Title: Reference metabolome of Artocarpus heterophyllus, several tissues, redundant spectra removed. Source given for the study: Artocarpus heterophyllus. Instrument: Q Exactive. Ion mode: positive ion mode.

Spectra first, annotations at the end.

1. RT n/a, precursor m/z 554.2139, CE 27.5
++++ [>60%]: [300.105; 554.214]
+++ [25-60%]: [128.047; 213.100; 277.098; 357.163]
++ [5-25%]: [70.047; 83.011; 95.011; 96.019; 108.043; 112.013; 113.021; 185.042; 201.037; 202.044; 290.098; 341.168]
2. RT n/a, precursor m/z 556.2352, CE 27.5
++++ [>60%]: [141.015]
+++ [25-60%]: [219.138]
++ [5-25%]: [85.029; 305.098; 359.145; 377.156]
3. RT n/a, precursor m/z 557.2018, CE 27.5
++++ [>60%]: [189.091 [C12H13O2+]]
++ [5-25%]: [69.034 [C4H5O+]; 81.034 [C5H5O+]; 85.029 [C4H5O2+]; 87.008 [C3H3O3+]; 97.029 [C5H5O2+]; 109.029 [C6H5O2+]; 127.039 [C6H7O3+]; 133.065 [C9H9O+]; 147.044 [C9H7O2+]; 147.080 [C10H11O+]; 171.081 [C12H11O+]; 309.148 [C20H21O3+]; 513.230]
+ [<5%]: [105.019 [C3H5O4+]; 105.070 [C8H9+]; 159.029 [C6H7O5+]; 215.107 [C14H15O2+]]
4. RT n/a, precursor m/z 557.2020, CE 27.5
++++ [>60%]: [189.091 [C12H13O2+]]
++ [5-25%]: [81.034 [C5H5O+]; 85.029 [C4H5O2+]; 105.070 [C8H9+]; 127.039 [C6H7O3+]; 147.044 [C9H7O2+]; 147.081 [C10H11O+]; 171.081 [C12H11O+]; 255.102 [C16H15O3+]; 309.149 [C20H21O3+]; 395.240]
+ [<5%]: [69.034 [C4H5O+]; 81.071 [C6H9+]; 135.044 [C8H7O2+]; 161.097 [C11H13O+]; 215.106 [C14H15O2+]]
5. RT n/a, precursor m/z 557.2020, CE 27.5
++++ [>60%]: [189.091 [C12H13O2+]]
+++ [25-60%]: [147.080 [C10H11O+]]
++ [5-25%]: [69.034 [C4H5O+]; 81.034 [C5H5O+]; 85.029 [C4H5O2+]; 87.008 [C3H3O3+]; 97.029 [C5H5O2+]; 105.019 [C3H5O4+]; 105.070 [C8H9+]; 109.029 [C6H5O2+]; 127.039 [C6H7O3+]; 133.065 [C9H9O+]; 145.049 [C6H9O4+]; 147.044 [C9H7O2+]; 171.080 [C12H11O+]; 215.107 [C14H15O2+]]
+ [<5%]: [99.045 [C5H7O2+]; 309.149 [C20H21O3+]]

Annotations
1 (554.2139): Not annotated.
2 (556.2352): No confident match or formula.
3 (557.2018): Likely formula C29H32O11 ([M+H]+, ion C29H33O11+).
4 (557.2020): Likely formula C29H32O11 ([M+H]+, ion C29H33O11+).
5 (557.2020): Likely formula C29H32O11 ([M+H]+, ion C29H33O11+). (p = 0.96)
